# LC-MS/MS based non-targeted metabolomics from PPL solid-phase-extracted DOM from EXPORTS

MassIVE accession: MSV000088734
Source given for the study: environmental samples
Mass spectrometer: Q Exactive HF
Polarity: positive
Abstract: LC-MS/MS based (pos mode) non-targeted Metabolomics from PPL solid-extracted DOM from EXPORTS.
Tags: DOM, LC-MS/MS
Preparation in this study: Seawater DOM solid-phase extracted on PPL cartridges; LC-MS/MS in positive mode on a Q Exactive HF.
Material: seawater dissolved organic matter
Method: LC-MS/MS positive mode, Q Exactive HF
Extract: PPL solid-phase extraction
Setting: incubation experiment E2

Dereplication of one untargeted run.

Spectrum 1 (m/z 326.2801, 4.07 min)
5-30%: [55.055 [C4H7+], 83.086 [C6H11+], 111.044 [C6H7O2+], 128.071 [C6H10NO2+], 209.165 [C12H21N2O+], 227.175 [C12H23N2O2+ (C6H13N lost)]]
above 30% of base peak: [100.112 [C6H14N+], 182.154 [C11H20NO+], 210.149 [C12H20NO2+], 326.280 [C18H36N3O2+ precursor]]
-> Ion C18H36N3O2+, likely [M+H]+ of C18H35N3O2; structure open. Confidence 0.82.
Structure candidates for C18H35N3O2 [M+H]+, most likely first: 13% C=CCCCCNC(=O)CCCCC(=O)NCCCCCCN (in silico) | 87% not listed

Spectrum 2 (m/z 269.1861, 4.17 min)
5-30%: [72.045 [C3H6NO+], 98.097 [C6H12N+], 100.076 [C5H10NO+], 100.112 [C6H14N+], 125.096 [C8H13O+], 128.071 [C6H10NO2+], 208.133 [C12H18NO2+ (C2H7NO lost)], 240.159 [C13H22NO3+ (CH3N lost)]]
above 30% of base peak: [110.097 [C7H12N+], 142.123 [C8H16NO+]]
-> Composition C14H25N2O3+; not identified further. Another ion of the same compound would help confirm this. Confidence 0.92.

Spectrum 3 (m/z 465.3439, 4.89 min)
5-30%: [74.097 [C4H12N+], 100.113 [C6H14N+], 182.154 [C11H20NO+], 209.165 [C12H21N2O+], 238.191 [C13H24N3O+], 338.281 [C19H36N3O2+], 447.333]
above 30% of base peak: [112.112 [C7H14N+], 210.149 [C12H20NO2+], 465.344 [C25H45N4O4+ precursor]]
-> Composition C25H45N4O4+; not identified further. Confidence 0.97.

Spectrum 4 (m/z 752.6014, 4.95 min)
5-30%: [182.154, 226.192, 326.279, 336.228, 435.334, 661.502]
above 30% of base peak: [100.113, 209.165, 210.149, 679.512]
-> Unknown.

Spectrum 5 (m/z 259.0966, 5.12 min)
5-30%: [157.101 [C12H13+], 171.117 [C13H15+ (C2O4 lost)], 185.096 [C13H13O+ (C2H2O3 lost)], 185.132, 199.112, 213.091 [C14H13O2+ (CH2O2 lost)], 213.127, 215.127, 259.098 [C15H15O4+ precursor]]
above 30% of base peak: [121.029 [C7H5O2+]]
-> Composition C15H15O4+; not identified further. Confidence 1.00.

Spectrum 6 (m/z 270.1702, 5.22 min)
5-30%: [67.055 [C5H7+], 93.070 [C7H9+], 110.097 [C7H12N+], 111.045 [C6H7O2+], 115.076 [C6H11O2+], 220.134 [C13H18NO2+ (CH6O2 lost)]]
above 30% of base peak: [111.081 [C7H11O+], 128.107 [C7H14NO+], 210.149 [C12H20NO2+ (C2H4O2 lost)], 238.144 [C13H20NO3+ (CH4O lost)]]
-> Ion C14H24NO4+, likely [M+H]+ of C14H23NO4; structure open. Confidence 0.76.

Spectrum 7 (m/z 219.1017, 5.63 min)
5-30%: [133.065 [C9H9O+ (C4H6O2 lost)], 145.065 [C10H9O+ (C3H6O2 lost)], 145.101 [C11H13+ (C2H2O3 lost)], 159.080 [C11H11O+ (C2H4O2 lost)], 159.117, 173.132, 219.100 [C13H15O3+ precursor]]
above 30% of base peak: [107.050 [C7H7O+], 173.096 [C12H13O+ (CH2O2 lost)], 201.091 [C13H13O2+ (H2O lost)]]
-> Composition C13H15O3+; not identified further. Confidence 1.00.

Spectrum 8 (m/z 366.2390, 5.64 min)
below 5%: [248.129, 276.123]
5-30%: [57.071 [C4H9+], 105.034 [C7H5O+], 191.070 [C11H11O3+]]
above 30% of base peak: [74.097 [C4H12N+]]
-> Best ion formula, uncertain: C19H32N3O4+. Another ion of the same compound would help confirm this. Confidence 0.62.

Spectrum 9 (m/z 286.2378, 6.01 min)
5-30%: [57.071 [C4H9+], 68.879, 70.962, 75.918, 115.105, 127.954, 151.132, 185.001, 218.847]
above 30% of base peak: [74.097 [C4H12N+]]
-> Composition C16H32NO3+; not identified further. Confidence 0.92.

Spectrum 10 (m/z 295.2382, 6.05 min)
below 5%: [55.055, 69.071, 166.159, 227.176 [C12H23N2O2+ (C5H8 lost)]]
5-30%: [83.086 [C6H11+], 98.097 [C6H12N+]]
above 30% of base peak: [100.113 [C6H14N+], 168.175 [C11H22N+], 295.238 [C17H31N2O2+ precursor]]
-> Composition C17H31N2O2+; not identified further. Confidence 0.97.

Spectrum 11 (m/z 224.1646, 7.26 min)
below 5%: [150.091 [C9H12NO+ (C4H10O lost)], 220.031]
5-30%: [152.107 [C9H14NO+ (C4H8O lost)], 155.975, 163.099, 177.957, 178.123 [C11H16NO+ (C2H6O lost)]]
above 30% of base peak: [164.107 [C10H14NO+ (C3H8O lost)], 206.154 [C13H20NO+ (H2O lost)], 224.165 [C13H22NO2+ precursor]]
-> Ion C13H22NO2+, likely [M+H]+ of C13H21NO2; structure open. Confidence 0.86.

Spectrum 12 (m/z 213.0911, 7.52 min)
below 5%: [71.086, 91.054 [C7H7+], 99.081, 157.102 [C12H13+ (C2O2 lost)], 195.118]
5-30%: [171.117, 185.096 [C13H13O+ (CO lost)], 195.080 [C14H11O+ (H2O lost)]]
above 30% of base peak: [119.049 [C8H7O+ (C6H6O lost)], 213.091 [C14H13O2+ precursor]]
-> Composition C14H13O2+; not identified further. Confidence 1.00.
Structure candidates for C14H12O2 [M+H]+, most likely first: 23% stilbene-4,4'-diol, Oc1ccc(C=Cc2ccc(O)cc2)cc1 | 77% not listed

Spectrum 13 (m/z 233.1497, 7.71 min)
5-30%: [86.061 [C4H8NO+], 157.147, 159.116, 173.096, 173.132, 233.153 [C10H21N2O4+ precursor]]
above 30% of base peak: [59.037, 72.045 [C3H6NO+], 114.092 [C6H12NO+], 128.107 [C7H14NO+]]
-> Ion C10H21N2O4+, likely [M+H]+ of C10H20N2O4; structure open. Confidence 0.97.

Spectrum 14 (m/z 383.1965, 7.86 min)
below 5%: [74.097 [C4H12N+], 164.034, 303.334, 323.165]
5-30%: [216.919, 238.122, 266.117]
above 30% of base peak: [181.065 [C13H9O+]]
-> Ion C22H27N2O4+, likely [M+H]+ of C22H26N2O4; structure open. Confidence 0.95.

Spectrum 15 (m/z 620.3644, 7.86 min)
5-30%: [87.044 [C4H7O2+], 143.107 [C8H15O2+], 147.066 [C6H11O4+], 161.096 [C11H13O+], 183.162, 227.142, 245.154 [C16H21O2+], 289.179]
above 30% of base peak: [74.097, 103.039 [C4H7O3+]]
-> Composition C30H54NO12+; not identified further. Likely class: Benzene and substituted derivatives. Confidence 0.99.

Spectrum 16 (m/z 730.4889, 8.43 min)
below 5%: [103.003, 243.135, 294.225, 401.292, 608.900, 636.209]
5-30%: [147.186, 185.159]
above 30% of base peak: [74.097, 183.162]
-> Unknown.

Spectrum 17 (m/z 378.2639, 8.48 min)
5-30%: [57.071 [C4H9+], 61.935, 74.076, 75.107, 107.997, 153.811, 201.204, 228.890, 293.085]
above 30% of base peak: [74.097 [C4H12N+]]
-> Composition C22H36NO4+; not identified further. Confidence 0.98.
Structure candidates for C22H35NO4 [M+H]+, most likely first: 42% 4-[11-(butylamino)-11-oxoundecoxy]benzoic acid, CCCCNC(=O)CCCCCCCCCCOc1ccc(C(=O)O)cc1 | 58% not listed

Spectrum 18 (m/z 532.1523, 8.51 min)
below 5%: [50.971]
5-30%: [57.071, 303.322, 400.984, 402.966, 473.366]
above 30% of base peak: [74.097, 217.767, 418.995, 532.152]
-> Not annotated.

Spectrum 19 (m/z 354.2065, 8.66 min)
below 5%: [86.101]
5-30%: [58.066 [C3H8N+], 74.097 [C4H12N+], 135.081 [C9H11O+], 147.080 [C10H11O+], 219.982]
above 30% of base peak: [98.097 [C6H12N+], 114.092 [C6H12NO+], 126.092 [C7H12NO+], 241.123 [C16H17O2+]]
-> Composition C22H28NO3+; not identified further. Confidence 0.94.

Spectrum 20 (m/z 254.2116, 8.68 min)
5-30%: [69.070 [C5H9+], 83.086 [C6H11+], 93.070 [C7H9+], 107.086 [C8H11+], 121.102 [C9H13+], 135.117]
above 30% of base peak: [67.055 [C5H7+], 81.071 [C6H9+], 95.086 [C7H11+], 109.102 [C8H13+]]
-> Level 3: related to the [M]+ ion of a known compound, C[N+]12CCCCC1C(COC(=O)CCN)CCC2, with +CH -N (-0.9952 Da). (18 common, 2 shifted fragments) That gives C15H28NO2+. The scaffold is a hypothesis.

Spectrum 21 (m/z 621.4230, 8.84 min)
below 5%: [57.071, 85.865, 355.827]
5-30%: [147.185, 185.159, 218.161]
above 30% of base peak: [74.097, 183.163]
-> Not annotated.

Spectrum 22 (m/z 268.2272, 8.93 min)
above 30% of base peak: [57.071 [C4H9+], 67.055 [C5H7+], 69.071 [C5H9+], 71.086 [C5H11+], 81.070 [C6H9+], 83.086 [C6H11+], 85.102 [C6H13+], 95.086 [C7H11+], 109.102 [C8H13+], 268.228 [C16H30NO2+ precursor]]
-> Composition C16H30NO2+; not identified further. Confidence 1.00.
Structure candidates for C16H31NO3 [M+H-H2O]+, most likely first: 20% Gly-C14:0, CCCCCCCCCCCCCC(=O)NCC(=O)O | 80% not listed

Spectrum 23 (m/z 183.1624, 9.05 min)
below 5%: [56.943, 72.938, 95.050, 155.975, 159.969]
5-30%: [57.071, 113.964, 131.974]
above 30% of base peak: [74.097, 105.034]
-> Not annotated.

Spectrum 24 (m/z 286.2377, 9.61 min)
5-30%: [69.070 [C5H9+], 109.102 [C8H13+], 121.101 [C9H13+], 135.117 [C10H15+], 191.179, 209.190 [C14H25O+ (C2H7NO2 lost)], 218.270]
above 30% of base peak: [95.086 [C7H11+], 208.206 [C14H26N+ (C2H6O3 lost)], 254.211 [C15H28NO2+ (CH4O lost)]]
-> Ion C16H32NO3+, likely [M+H]+ of C16H31NO3; structure open. Confidence 0.95.

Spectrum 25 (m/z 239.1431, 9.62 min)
5-30%: [67.055 [C5H7+], 69.070 [C5H9+], 81.071 [C6H9+], 83.086 [C6H11+], 109.101 [C8H13+], 197.096 [C14H13O+ (C3H6 lost)], 197.133 [C15H17+ (C2H2O lost)], 219.075]
above 30% of base peak: [95.086 [C7H11+], 239.143 [C17H19O+ precursor]]
-> Composition C17H19O+; not identified further. Confidence 0.98.

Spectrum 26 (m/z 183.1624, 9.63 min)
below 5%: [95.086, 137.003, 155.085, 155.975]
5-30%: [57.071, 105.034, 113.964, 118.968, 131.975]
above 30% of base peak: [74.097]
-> Not annotated.

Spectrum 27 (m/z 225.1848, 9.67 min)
5-30%: [69.071, 83.086 [C6H11+], 97.102 [C7H13+], 179.179, 189.164 [C14H21+ (2 H2O lost)]]
above 30% of base peak: [67.055 [C5H7+], 81.070 [C6H9+], 95.086 [C7H11+], 109.102 [C8H13+], 123.117 [C9H15+]]
-> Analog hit: FA 20:2 | [M+H]+ | delta -84.0939 | -C6H12. 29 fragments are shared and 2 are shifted. Ion C14H25O2+, neutral C14H24O2. Probably C6H12 fewer (shorter chain); the site is not known. The link is tentative.

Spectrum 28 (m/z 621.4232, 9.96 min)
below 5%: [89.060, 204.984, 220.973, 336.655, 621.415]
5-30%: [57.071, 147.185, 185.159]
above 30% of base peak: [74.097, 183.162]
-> No confident match or formula.

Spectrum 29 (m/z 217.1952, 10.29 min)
5-30%: [81.070 [C6H9+], 91.055 [C7H7+], 95.086 [C7H11+], 105.070 [C8H9+], 135.117 [C10H15+ (C6H10 lost)]]
above 30% of base peak: [119.086 [C9H11+ (C7H14 lost)], 133.101 [C10H13+ (C6H12 lost)], 147.117 [C11H15+ (C5H10 lost)], 161.133 [C12H17+ (C4H8 lost)], 217.195 [C16H25+ precursor]]
-> Composition C16H25+; not identified further. Confidence 1.00.

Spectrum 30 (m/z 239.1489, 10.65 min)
below 5%: [57.071, 69.071 [C5H9+], 80.949, 83.086 [C6H11+], 95.086 [C7H11+], 119.928, 210.144, 239.145]
5-30%: [133.086 [C6H13O3+]]
above 30% of base peak: [89.060 [C4H9O2+]]
-> Composition C10H23O6+; not identified further. Likely class: Organooxygen compounds. Confidence 1.00.
